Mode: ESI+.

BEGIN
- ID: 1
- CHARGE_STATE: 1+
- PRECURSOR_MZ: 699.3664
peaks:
{60.0449, 2} | {74.0603, 3} | {86.0965, 11} C5H12N+ | {101.0708, 4} |
{110.0713, 42} C5H8N3+ | {156.0769, 100} C6H10N3O2+ | {187.1441, 37} C9H19N2O2+ | {215.1392, 12} C10H19N2O3+ |
{217.0829, 10} | {251.1504, 7} C12H19N4O2+ | {269.1605, 11} | {284.1606, 4} |
{413.2021, 2} | {699.3678, 3} precursor
END
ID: Composition C30H51N8O11+; not identified further. Eluted at 123 s.

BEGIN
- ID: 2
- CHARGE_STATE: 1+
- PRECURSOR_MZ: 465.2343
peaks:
{70.0654, 100} C4H8N+ | {74.0603, 11} C3H8NO+ | {120.0664, 7} C4H10NO3+ | {120.0807, 33} C8H10N+ |
{171.1128, 17} C8H15N2O2+ | {185.0920, 7} C8H13N2O3+ | {199.1077, 19} C9H15N2O3+ | {203.1026, 18} C8H15N2O4+ |
{217.1340, 22} C13H17N2O+ | {221.1132, 11} C8H17N2O5+ | {245.1285, 16} C14H17N2O2+ | {318.1656, 17} C13H24N3O6+ |
{367.1954, 10} | {465.2351, 11} precursor
END
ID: Likely formula C22H32N4O7 ([M+H]+, ion C22H33N4O7+). Likely class: Polypeptides. Eluted at 124 s.
Ranked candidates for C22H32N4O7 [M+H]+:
- 0.20 CC(O)C(NC(=O)C(NC(=O)C1CCCN1C(=O)C(N)Cc1ccccc1)C(C)O)C(=O)O (in silico)
- 0.80 other

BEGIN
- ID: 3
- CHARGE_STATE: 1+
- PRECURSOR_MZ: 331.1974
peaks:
{84.0809, 11} C5H10N+ | {86.0965, 51} C5H12N+ | {87.0554, 11} C3H7N2O+ | {99.0553, 7} C4H7N2O+ |
{113.0710, 19} C5H9N2O+ | {116.0707, 8} C5H10NO2+ | {124.0395, 15} C6H6NO2+ | {141.0659, 44} C6H9N2O2+ |
{146.1176, 42} C7H16NO2+ | {158.0925, 100} C6H12N3O2+ | {186.0873, 40} C7H12N3O3+ | {217.1550, 12} C10H21N2O3+ |
{237.1232, 11} C12H17N2O3+ (loss of C2H10N2O2) | {297.1440, 17}
END
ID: Likely formula C14H26N4O5 ([M+H]+, ion C14H27N4O5+). Eluted at 123 s.

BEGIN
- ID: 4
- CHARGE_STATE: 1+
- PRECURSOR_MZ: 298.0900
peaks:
{84.0809, 29} C5H10N+ | {86.0966, 21} C5H12N+ | {129.1020, 25} | {153.0418, 19} C7H7NO3+• |
{160.0395, 28} C9H6NO2+ | {166.0497, 24} C8H8NO3+ | {178.0500, 53} C9H8NO3+ | {190.0502, 19} C10H8NO3+ |
{202.0504, 20} C11H8NO3+ (loss of C2H8O4) | {208.0604, 29} C10H10NO4+ (loss of C3H6O3) | {220.0601, 37} C11H10NO4+ (loss of C2H6O3) | {262.0717, 19} C13H12NO5+ (loss of 2 H2O) |
{280.0811, 37} C13H14NO6+ (loss of H2O) | {298.0919, 100} precursor
END
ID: Composition C13H16NO7+; not identified further. Eluted at 117 s.
Ranked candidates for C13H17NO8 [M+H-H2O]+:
- 0.06 O=C(O)c1ccc(O)c(NCC(=O)C(O)C(O)C(O)CO)c1 (in silico)
- 0.04 O=C(O)c1cc(NC2OC(CO)C(O)C(O)C2O)ccc1O
- 0.03 O=C(O)c1cccc(O)c1NCC(=O)C(O)C(O)C(O)CO (in silico)
- 0.87 other

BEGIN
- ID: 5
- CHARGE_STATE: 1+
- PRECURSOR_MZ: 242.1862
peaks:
{70.0654, 9} C4H8N+ | {72.0811, 3} | {84.0809, 18} C5H10N+ | {86.0965, 16} C5H12N+ |
{88.0394, 1} | {101.1073, 2} | {110.0714, 3} | {120.0806, 1} |
{129.1022, 100} C6H13N2O+ | {130.0863, 6} C6H12NO2+ | {130.1058, 2} | {197.1642, 2} |
{225.1597, 2} | {242.1863, 12} precursor
END
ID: Composition C12H24N3O2+; not identified further. Likely class: Carboxylic acids and derivatives. Eluted at 137 s.
Ranked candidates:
- 0.08 isoleucyl-lysine, CCC(C)C(N)C(=O)NC(CCCCN)C(=O)O as [M+H-H2O]+
- 0.08 3-(4-aminobutyl)-6-(2-methylpropyl)piperazine-2,5-dione, CC(C)CC1NC(=O)C(CCCCN)NC1=O as [M+H]+
- 0.84 other

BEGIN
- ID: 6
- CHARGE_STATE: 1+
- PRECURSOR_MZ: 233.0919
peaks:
{70.0654, 7} C4H8N+ | {72.0810, 9} | {74.0603, 22} C3H8NO+ | {84.0808, 11} |
{84.9598, 11} | {86.0965, 18} | {120.0808, 13} C8H10N+ | {129.1022, 8} |
{132.1021, 6} | {176.9383, 6} | {187.1441, 4} | {210.9508, 5} |
{215.0817, 62} C12H11N2O2+ (loss of H2O) | {233.0922, 100} precursor
END
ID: Likely formula C12H12N2O3 ([M+H]+, ion C12H13N2O3+). Eluted at 122 s.

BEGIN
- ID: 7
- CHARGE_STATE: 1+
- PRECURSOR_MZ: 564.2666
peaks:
{70.0654, 47} C4H8N+ | {74.0603, 14} C3H8NO+ | {84.0445, 4} | {120.0808, 10} C8H10N+ |
{153.1023, 5} C8H13N2O+ | {181.0971, 4} | {187.1077, 100} C8H15N2O3+ | {188.1111, 4} |
{231.1129, 8} C13H15N2O2+ | {249.1232, 14} C13H17N2O3+ | {259.1078, 4} | {277.1178, 4} C14H17N2O4+ |
{288.1549, 8} C12H22N3O5+ | {360.1556, 4} C18H22N3O5+
END
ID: Likely formula C26H37N5O9 ([M+H]+, ion C26H38N5O9+). Likely class: Polypeptides. Eluted at 130 s.
Ranked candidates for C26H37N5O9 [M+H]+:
- 0.20 CC(NC(=O)C1CCCN1C(=O)C(NC(=O)C(Cc1ccccc1)NC(=O)C(N)CCC(=O)O)C(C)O)C(=O)O (in silico)
- 0.80 other

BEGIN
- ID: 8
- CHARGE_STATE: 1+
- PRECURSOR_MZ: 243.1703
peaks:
{70.0654, 14} C4H8N+ | {72.0811, 4} | {84.0808, 7} C5H10N+ | {86.0965, 34} C5H12N+ |
{87.0998, 1} | {88.0394, 1} | {110.0714, 1} | {129.1022, 14} C6H13N2O+ |
{130.0863, 100} C6H12NO2+ | {131.0898, 3} | {243.1700, 8} precursor
END
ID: Likely formula C12H22N2O3 ([M+H]+, ion C12H23N2O3+). Likely class: Carboxylic acids and derivatives. Eluted at 141 s.

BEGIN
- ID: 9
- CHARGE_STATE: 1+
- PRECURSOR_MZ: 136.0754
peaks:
{56.9653, 26} | {80.0496, 38} C5H6N+ (loss of C3H4O) | {86.0965, 11} | {91.0543, 100} C7H7+ (loss of CH3NO) |
{92.0575, 3} | {93.0698, 2} | {107.0491, 2} | {108.0444, 97} C6H6NO+ (loss of C2H4) |
{108.0809, 16} C7H10N+ (loss of CO) | {109.0476, 3} | {118.0653, 3} | {119.0492, 58} C8H7O+ (loss of NH3) |
{128.1068, 8} | {136.0758, 80} precursor
END
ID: Composition C8H10NO+; not identified further. Eluted at 124 s.

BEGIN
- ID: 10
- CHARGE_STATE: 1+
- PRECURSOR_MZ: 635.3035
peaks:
{70.0654, 49} C4H8N+ | {102.0550, 9} C4H8NO2+ | {120.0808, 58} C8H10N+ | {155.0815, 9} C7H11N2O2+ |
{173.0921, 27} C7H13N2O3+ | {187.1077, 100} C8H15N2O3+ | {201.0869, 35} C8H13N2O4+ | {213.1235, 5} C10H17N2O3+ |
{221.1285, 10} C12H17N2O2+ | {231.1131, 5} C13H15N2O2+ | {249.1231, 14} C13H17N2O3+ | {288.1552, 9} C12H22N3O5+ |
{348.1556, 7} C17H22N3O5+ | {449.2031, 9} C21H29N4O7+
END
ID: Likely formula C29H42N6O10 ([M+H]+, ion C29H43N6O10+). Likely class: Polypeptides. Eluted at 142 s.
Ranked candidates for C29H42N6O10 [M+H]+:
- 0.14 CC(N)C(=O)NC(CCC(=O)O)C(=O)NC(Cc1ccccc1)C(=O)NC(C(=O)N1CCCC1C(=O)NC(C)C(=O)O)C(C)O (in silico)
- 0.86 other

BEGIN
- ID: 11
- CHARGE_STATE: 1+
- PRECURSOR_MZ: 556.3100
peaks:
{70.0655, 84} C4H8N+ | {72.0810, 21} C4H10N+ | {84.0810, 16} C5H10N+ | {86.0966, 37} C5H12N+ |
{110.0715, 15} C5H8N3+ | {116.0709, 10} C5H10NO2+ | {129.1022, 11} C6H13N2O+ | {183.1134, 5} C9H15N2O2+ |
{200.1390, 49} C9H18N3O2+ | {213.1229, 21} C10H17N2O3+ | {228.1343, 34} C10H18N3O3+ | {230.1136, 100} C9H16N3O4+ |
{260.0878, 5} | {327.2032, 14} C15H27N4O4+
END
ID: Likely formula C24H41N7O8 ([M+H]+, ion C24H42N7O8+). Eluted at 131 s.
Ranked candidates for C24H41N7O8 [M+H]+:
- 0.12 CCC(C)C(NC(=O)C(N)CC(N)=O)C(=O)NC(C(=O)N1CCCC1C(=O)NC(CC(N)=O)C(=O)O)C(C)C (in silico)
- 0.03 CC(C)CC(NC(=O)C(N)CC(N)=O)C(=O)NC(C(=O)N1CCCC1C(=O)NC(CC(N)=O)C(=O)O)C(C)C (in silico)
- 0.85 other

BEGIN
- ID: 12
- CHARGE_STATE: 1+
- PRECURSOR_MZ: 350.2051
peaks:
{70.0655, 18} C4H8N+ | {72.0810, 13} C4H10N+ | {84.0810, 22} C5H10N+ | {86.0965, 27} C5H12N+ |
{110.0715, 7} C5H8N3+ | {116.0703, 4} C5H10NO2+ | {129.1018, 8} C6H13N2O+ | {138.0527, 28} C5H9NNaO2+ |
{173.1285, 5} C8H17N2O2+ | {187.1441, 6} C9H19N2O2+ | {201.1232, 5} C9H17N2O3+ | {253.1522, 50} C11H22N2NaO3+ (loss of C5H7NO) |
{333.1444, 9} | {350.2053, 100} precursor
END
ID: Likely formula C16H29N3O4 ([M+Na]+, ion C16H29N3NaO4+). Eluted at 118 s.

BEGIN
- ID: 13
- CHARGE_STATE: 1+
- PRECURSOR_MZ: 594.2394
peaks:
{85.0285, 61} C4H5O2+ | {97.0283, 42} C5H5O2+ | {113.0596, 27} C6H9O2+ | {143.0703, 35} C7H11O3+ |
{154.0498, 76} C7H8NO3+ | {166.0499, 32} C8H8NO3+ | {178.0498, 43} C9H8NO3+ | {196.0603, 52} C9H10NO4+ |
{208.0602, 19} C10H10NO4+ | {220.0609, 20} C11H10NO4+ | {262.0713, 17} C13H12NO5+ | {280.0808, 34} C13H14NO6+ |
{298.0914, 100} C13H16NO7+ | {316.1025, 67} C13H18NO8+
END
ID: Composition C25H40NO15+; not identified further. Likely class: Benzene and substituted derivatives. Eluted at 137 s.

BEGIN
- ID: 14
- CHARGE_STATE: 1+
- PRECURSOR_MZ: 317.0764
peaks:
{70.0654, 2} | {72.0811, 2} | {84.0809, 2} | {86.0965, 4} |
{108.0444, 4} C6H6NO+ | {129.1022, 2} | {136.0394, 17} C7H6NO2+ | {136.0757, 17} |
{154.0499, 2} | {164.0343, 3} C8H6NO3+ | {281.0553, 17} C15H9N2O4+ (loss of 2 H2O) | {299.0658, 55} C15H11N2O5+ (loss of H2O) |
{300.0686, 5} | {317.0768, 100} precursor
END
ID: Likely formula C15H12N2O6 ([M+H]+, ion C15H13N2O6+). Likely class: Benzene and substituted derivatives. Eluted at 130 s.

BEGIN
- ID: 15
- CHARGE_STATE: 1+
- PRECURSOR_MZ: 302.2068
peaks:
{70.0654, 12} C4H8N+ | {72.0810, 100} C4H10N+ | {84.0808, 30} C5H10N+ | {86.0965, 69} C5H12N+ |
{110.0712, 15} C5H8N3+ | {129.1022, 20} C6H13N2O+ | {130.0860, 5} C6H12NO2+ | {132.1019, 23} C6H14NO2+ |
{143.1178, 54} C7H15N2O+ | {157.1335, 24} C8H17N2O+ | {171.1128, 37} C8H15N2O2+ | {185.1282, 7} C9H17N2O2+ |
{203.1390, 23} C9H19N2O3+ (loss of C5H9NO) | {284.1016, 12}
END
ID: Likely formula C14H27N3O4 ([M+H]+, ion C14H28N3O4+). Eluted at 127 s.
Ranked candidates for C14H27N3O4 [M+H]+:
- 0.08 Ala-Ile-Val, CCC(C)C(NC(=O)C(C)N)C(=O)NC(C(=O)O)C(C)C
- 0.07 Ala-Val-Ile, CCC(C)C(NC(=O)C(NC(=O)C(C)N)C(C)C)C(=O)O
- 0.85 other

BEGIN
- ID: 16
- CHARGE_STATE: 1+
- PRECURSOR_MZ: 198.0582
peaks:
{84.0809, 1} | {86.0965, 2} | {108.0444, 98} C6H6NO+ (loss of C3H6OS) | {109.0526, 18} C6H7NO+• |
{141.0242, 2} | {150.0551, 5} C8H8NO2+ (loss of CH4S) | {151.0629, 7} | {156.0478, 100} C7H10NOS+ (loss of C2H2O) |
{157.0514, 4} | {198.0583, 27} precursor
END
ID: Composition C9H12NO2S+; not identified further. Likely class: Phenols. Eluted at 132 s.

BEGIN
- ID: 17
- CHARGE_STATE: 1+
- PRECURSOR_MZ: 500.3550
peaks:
{70.0655, 40} C4H8N+ | {72.0811, 39} C4H10N+ | {86.0965, 81} C5H12N+ | {116.0707, 17} C5H10NO2+ |
{129.1023, 21} C6H13N2O+ | {142.0976, 18} C6H12N3O+ | {158.0925, 18} C6H12N3O2+ | {175.1189, 46} C6H15N4O2+ |
{187.1078, 18} C8H15N2O3+ | {199.1804, 33} C11H23N2O+ | {227.1757, 20} C12H23N2O2+ | {257.1609, 17} C11H21N4O3+ |
{416.2161, 17} | {500.3559, 100} precursor
END
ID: Likely formula C23H45N7O5 ([M+H]+, ion C23H46N7O5+). Likely class: Polypeptides. Eluted at 128 s.

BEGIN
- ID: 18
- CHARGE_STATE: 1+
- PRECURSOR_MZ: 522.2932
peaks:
{70.0654, 36} C4H8N+ | {84.0809, 44} C5H10N+ | {86.0965, 27} C5H12N+ | {110.0713, 9} C5H8N3+ |
{120.0807, 8} C8H10N+ | {129.1022, 100} C6H13N2O+ | {136.0756, 17} C8H10NO+ | {183.1491, 18} C10H19N2O+ |
{211.1445, 8} C11H19N2O2+ | {226.1184, 18} C10H16N3O3+ | {244.1292, 10} C10H18N3O4+ | {294.1812, 14} C15H24N3O3+ |
{311.1236, 7} C14H19N2O6+ | {522.2960, 9} precursor
END
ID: Likely formula C25H39N5O7 ([M+H]+, ion C25H40N5O7+). Likely class: Polypeptides. Eluted at 126 s.
Ranked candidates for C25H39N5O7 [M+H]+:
- 0.05 CC(C)CC(NC(=O)C(Cc1ccccc1)NC(=O)C(CCCCN)NC(=O)C(N)CC(=O)O)C(=O)O (in silico)
- 0.05 CCC(C)C(NC(=O)C(Cc1ccccc1)NC(=O)C(CCCCN)NC(=O)C(N)CC(=O)O)C(=O)O (in silico)
- 0.90 other

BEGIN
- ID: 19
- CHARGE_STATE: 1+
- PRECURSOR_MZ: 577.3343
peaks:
{70.0654, 58} C4H8N+ | {72.0810, 11} C4H10N+ | {84.0808, 7} C5H10N+ | {86.0965, 7} C5H12N+ |
{116.0706, 14} C5H10NO2+ | {141.1022, 21} C7H13N2O+ | {169.0972, 35} C8H13N2O2+ | {169.1335, 7} C9H17N2O+ |
{195.1127, 7} C10H15N2O2+ | {213.1235, 100} C10H17N2O3+ | {266.1497, 23} C13H20N3O3+ | {294.1812, 6} C15H24N3O3+ |
{337.2235, 11} | {365.2181, 22} C18H29N4O4+
END
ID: Likely formula C28H44N6O7 ([M+H]+, ion C28H45N6O7+). Likely class: Polypeptides. Eluted at 138 s.
Ranked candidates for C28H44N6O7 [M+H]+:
- 0.19 CC(N)C(=O)N1CCCC1C(=O)N1CCCC1C(=O)NC(C(=O)N1CCCC1C(=O)N1CCCC1C(=O)O)C(C)C (in silico)
- 0.81 other

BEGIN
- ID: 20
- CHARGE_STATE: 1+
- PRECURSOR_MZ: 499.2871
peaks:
{70.0654, 74} C4H8N+ | {72.0811, 15} C4H10N+ | {74.0603, 12} C3H8NO+ | {86.0965, 47} C5H12N+ |
{110.0711, 9} C5H8N3+ | {116.0706, 8} C5H10NO2+ | {129.1021, 12} C6H13N2O+ | {133.0607, 8} C4H9N2O3+ |
{157.0970, 8} C7H13N2O2+ | {181.0608, 9} C8H9N2O3+ | {210.0753, 8} C10H12NO4+ | {213.0867, 12} C9H13N2O4+ |
{230.1136, 100} C9H16N3O4+ | {233.1496, 22} C10H21N2O4+
END
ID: Likely formula C22H38N6O7 ([M+H]+, ion C22H39N6O7+). Eluted at 143 s.

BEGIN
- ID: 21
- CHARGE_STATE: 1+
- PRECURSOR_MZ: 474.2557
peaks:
{72.0810, 8} C4H10N+ | {86.0965, 100} C5H12N+ | {87.0554, 26} C3H7N2O+ | {166.0862, 8} C9H12NO2+ |
{183.1129, 15} C9H15N2O2+ | {187.1078, 11} C8H15N2O3+ | {201.1234, 16} C9H17N2O3+ | {212.0921, 15} |
{229.1183, 35} C10H17N2O4+ | {230.0773, 7} C8H12N3O5+ | {246.1448, 22} C10H20N3O4+ | {301.0727, 11} |
{343.1615, 8} C14H23N4O6+ | {344.1454, 20} C14H22N3O7+
END
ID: Likely formula C20H35N5O8 ([M+H]+, ion C20H36N5O8+). Eluted at 135 s.

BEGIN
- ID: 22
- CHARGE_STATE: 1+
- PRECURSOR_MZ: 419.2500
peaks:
{60.0448, 4} C2H6NO+ | {72.0811, 100} C4H10N+ | {98.0601, 3} | {116.0706, 10} C5H10NO2+ |
{132.1019, 3} | {143.0815, 8} C6H11N2O2+ | {161.0922, 9} C6H13N2O3+ | {171.0765, 19} C7H11N2O3+ |
{173.1285, 3} | {189.0870, 11} C7H13N2O4+ | {225.1235, 3} | {231.1704, 21} C11H23N2O3+ |
{242.1499, 3} | {270.1445, 20} C12H20N3O4+
END
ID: Likely formula C18H34N4O7 ([M+H]+, ion C18H35N4O7+). Likely class: Carboxylic acids and derivatives. Eluted at 129 s.
Ranked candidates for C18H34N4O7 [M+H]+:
- 0.22 CC(C)CC(NC(=O)C(NC(=O)C(NC(=O)C(N)CO)C(C)O)C(C)C)C(=O)O
- 0.03 CCC(C)C(NC(=O)C(NC(=O)C(NC(=O)C(N)CO)C(C)O)C(C)C)C(=O)O (in silico)
- 0.75 other

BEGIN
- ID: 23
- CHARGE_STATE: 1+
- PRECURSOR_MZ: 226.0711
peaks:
{120.0444, 3} | {122.0600, 1} | {135.0315, 1} | {148.0393, 13} C8H6NO2+ (loss of C2H6O3) |
{153.0421, 13} C7H7NO3+• | {166.0499, 100} C8H8NO3+ (loss of C2H4O2) | {167.0534, 5} | {208.0605, 13} C10H10NO4+ (loss of H2O) |
{226.0711, 10} precursor
END
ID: Likely formula C10H11NO5 ([M+H]+, ion C10H12NO5+). Likely class: Carboxylic acids and derivatives. Eluted at 130 s.
Ranked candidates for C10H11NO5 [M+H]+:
- 0.20 O=C(O)CCNc1cc(C(=O)O)ccc1O (in silico)
- 0.80 other

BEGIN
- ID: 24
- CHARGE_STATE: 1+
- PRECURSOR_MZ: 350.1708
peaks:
{60.0448, 4} | {70.0654, 26} C4H8N+ | {72.0811, 7} C4H10N+ | {84.0808, 6} C5H10N+ |
{86.0965, 8} C5H12N+ | {87.0553, 8} C3H7N2O+ | {116.0706, 100} C5H10NO2+ | {120.0808, 22} C8H10N+ |
{129.1023, 4} | {162.0915, 8} C10H12NO+ | {207.1130, 59} C11H15N2O2+ | {208.1163, 4} |
{235.1077, 7} C12H15N2O3+ | {350.1699, 6} precursor
END
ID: Composition C17H24N3O5+; not identified further. Likely class: Carboxylic acids and derivatives. Eluted at 133 s.

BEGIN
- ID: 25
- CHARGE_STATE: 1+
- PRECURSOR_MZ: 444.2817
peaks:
{72.0810, 100} C4H10N+ | {101.0709, 4} C4H9N2O+ | {118.0862, 38} C5H12NO2+ | {129.0658, 18} C5H9N2O2+ |
{129.1022, 9} C6H13N2O+ | {171.1133, 4} C8H15N2O2+ | {171.1492, 73} C9H19N2O+ | {175.1077, 30} C7H15N2O3+ |
{183.1129, 4} C9H15N2O2+ | {199.1441, 52} C10H19N2O2+ | {201.1233, 7} C9H17N2O3+ | {228.1343, 6} C10H18N3O3+ |
{246.1447, 29} C10H20N3O4+ | {270.1808, 11} C13H24N3O3+
END
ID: Likely formula C20H37N5O6 ([M+H]+, ion C20H38N5O6+). Likely class: Polypeptides. Eluted at 121 s.
Ranked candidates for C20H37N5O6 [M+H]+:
- 0.21 CC(NC(=O)C(NC(=O)C(N)C(C)C)C(C)C)C(=O)NCC(=O)NC(C(=O)O)C(C)C (in silico)
- 0.79 other

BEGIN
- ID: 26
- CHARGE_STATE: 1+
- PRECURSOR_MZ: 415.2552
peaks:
{70.0654, 94} C4H8N+ | {72.0811, 65} C4H10N+ | {84.0808, 11} C5H10N+ | {86.0965, 57} C5H12N+ |
{116.0706, 88} C5H10NO2+ | {185.0922, 36} C8H13N2O3+ | {185.1649, 50} C10H21N2O+ | {201.1232, 12} C9H17N2O3+ |
{203.1026, 100} C8H15N2O4+ | {213.1598, 40} C11H21N2O2+ | {215.1393, 27} C10H19N2O3+ | {229.1548, 30} C11H21N2O3+ |
{300.1909, 21} C14H26N3O4+ | {344.1520, 12}
END
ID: Likely formula C19H34N4O6 ([M+H]+, ion C19H35N4O6+). Likely class: Polypeptides. Eluted at 115 s.
Ranked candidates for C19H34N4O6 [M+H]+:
- 0.16 CCC(C)C(N)C(=O)NC(C(=O)N1CCCC1C(=O)NC(CO)C(=O)O)C(C)C (in silico)
- 0.04 CCC(C)C(NC(=O)C(N)C(C)C)C(=O)N1CCCC1C(=O)NC(CO)C(=O)O (in silico)
- 0.80 other

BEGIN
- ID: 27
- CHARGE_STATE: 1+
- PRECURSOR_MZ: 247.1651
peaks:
{56.0500, 7} C3H6N+ | {58.0656, 5} C3H8N+ | {74.0603, 60} C3H8NO+ | {84.0446, 9} C4H6NO+ |
{84.0809, 7} C5H10N+ | {86.0965, 68} C5H12N+ | {101.0709, 4} C4H9N2O+ | {120.0806, 4} C8H10N+ |
{129.1022, 9} C6H13N2O+ | {146.1176, 100} C7H16NO2+ | {147.1210, 4} | {187.1442, 26} C9H19N2O2+ (loss of C2H4O2) |
{229.1551, 5} C11H21N2O3+ (loss of H2O) | {247.1653, 14} precursor
END
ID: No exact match. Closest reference: Thr-Ile, CCC(C)C(NC(=O)C(N)C(C)O)C(=O)O ([M+H]+ 233.1496), shifted by +14.0157 (+CH2). Formula C11H22N2O4, [M+H]+. Reads as one more CH2 (methylated form or homolog). The scaffold is a hypothesis. Eluted at 124 s.

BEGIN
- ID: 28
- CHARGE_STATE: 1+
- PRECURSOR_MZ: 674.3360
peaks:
{72.0811, 36} C4H10N+ | {86.0965, 37} C5H12N+ | {102.0549, 77} C4H8NO2+ | {110.0713, 34} C5H8N3+ |
{115.0502, 87} C4H7N2O2+ | {132.1019, 38} C6H14NO2+ | {183.1128, 55} C9H15N2O2+ | {187.0714, 52} C7H11N2O4+ |
{201.0869, 52} C8H13N2O4+ | {201.1232, 70} C9H17N2O3+ | {203.1392, 34} C9H19N2O3+ | {211.1077, 48} C10H15N2O3+ |
{244.0927, 100} C9H14N3O5+ | {315.1293, 40}
END
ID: Likely formula C28H47N7O12 ([M+H]+, ion C28H48N7O12+). Likely class: Carboxylic acids and derivatives. Eluted at 146 s.

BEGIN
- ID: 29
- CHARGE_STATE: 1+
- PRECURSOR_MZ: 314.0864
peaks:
{86.0965, 2} | {103.0389, 2} | {120.0443, 2} C7H6NO+ | {131.0339, 4} |
{148.0392, 12} C8H6NO2+ | {153.0419, 1} | {166.0499, 100} C8H8NO3+ | {167.0535, 5} |
{180.0654, 6} C9H10NO3+ | {236.0553, 3} | {268.0810, 3} C12H14NO6+ (loss of CH2O2) | {314.0863, 14} precursor
END
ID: [M+H]+ of C13H15NO8; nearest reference CC(O)(CC(Nc1cc(C(=O)O)ccc1O)C(=O)O)C(=O)O, or a close isomer. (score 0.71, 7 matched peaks). Eluted at 137 s.

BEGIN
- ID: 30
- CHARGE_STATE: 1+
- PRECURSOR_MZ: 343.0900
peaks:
{86.0966, 2} | {115.0390, 2} | {116.0706, 2} | {133.0496, 5} C5H9O4+ |
{148.0393, 3} | {161.0445, 7} C6H9O5+ | {166.0500, 26} C8H8NO3+ | {200.1392, 2} |
{263.0811, 2} | {307.0708, 28} C17H11N2O4+ (loss of 2 H2O) | {308.0741, 3} | {325.0818, 100} C17H13N2O5+ (loss of H2O) |
{326.0850, 11} | {343.0927, 29} precursor
END
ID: Composition C17H15N2O6+; not identified further. Eluted at 118 s.

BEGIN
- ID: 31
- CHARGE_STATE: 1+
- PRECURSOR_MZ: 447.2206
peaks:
{70.0655, 16} C4H8N+ | {72.0811, 23} C4H10N+ | {84.0809, 11} C5H10N+ | {86.0965, 48} C5H12N+ |
{129.1024, 9} C6H13N2O+ | {138.0525, 10} C5H9NNaO2+ | {187.1444, 12} C9H19N2O2+ | {207.1100, 9} C9H16N2NaO2+ |
{215.1393, 7} C10H19N2O3+ | {217.0821, 11} C8H13N2O5+ | {235.1054, 10} C10H16N2NaO3+ | {253.1160, 17} C10H18N2NaO4+ |
{350.1683, 31} C15H25N3NaO5+ (loss of C5H7NO) | {447.2219, 100} precursor
END
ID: Likely formula C20H32N4O6 ([M+Na]+, ion C20H32N4NaO6+). Eluted at 132 s.
Ranked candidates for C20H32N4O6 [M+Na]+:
- 0.11 CC(=O)NC(C)C(=O)NC(C(=O)N1CCCC1C(=O)N1CCCC1C(=O)O)C(C)C (in silico)
- 0.89 other

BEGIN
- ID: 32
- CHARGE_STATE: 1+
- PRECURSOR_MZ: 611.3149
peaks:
{86.0965, 9} C5H12N+ | {110.0713, 100} C5H8N3+ | {138.0662, 8} C6H8N3O+ | {166.0613, 3} |
{178.1339, 21} C10H16N3+ | {206.1290, 5} C11H16N3O+ | {223.1555, 44} C11H19N4O+ | {224.1588, 3} |
{229.1183, 3} | {251.1501, 39} | {252.1529, 3} | {348.1666, 8} |
{366.1771, 4} | {611.3149, 8} precursor
END
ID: Likely formula C26H42N8O9 ([M+H]+, ion C26H43N8O9+). Eluted at 135 s.

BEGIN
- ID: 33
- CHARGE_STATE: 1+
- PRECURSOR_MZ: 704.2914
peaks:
{70.0654, 42} C4H8N+ | {72.0810, 25} C4H10N+ | {84.0809, 4} C5H10N+ | {86.0965, 6} C5H12N+ |
{102.0550, 4} C4H8NO2+ | {104.0527, 3} | {129.1020, 6} C6H13N2O+ | {147.0765, 36} C5H11N2O3+ |
{187.1076, 3} | {215.1033, 7} | {227.1027, 10} C10H15N2O4+ | {244.1292, 100} C10H18N3O4+ |
{245.1321, 7} | {330.1293, 16}
END
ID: Composition C28H46N7O12S+; not identified further. Likely class: Carboxylic acids and derivatives. Eluted at 144 s.

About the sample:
Species: Homo sapiens
Instrument: Q Exactive
Preparation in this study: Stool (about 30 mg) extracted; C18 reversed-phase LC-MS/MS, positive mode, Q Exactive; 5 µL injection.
Clinical group: inflammatory bowel disease
Method: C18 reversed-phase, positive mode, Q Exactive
Material: feces
Study: SEED - Hyperbaric
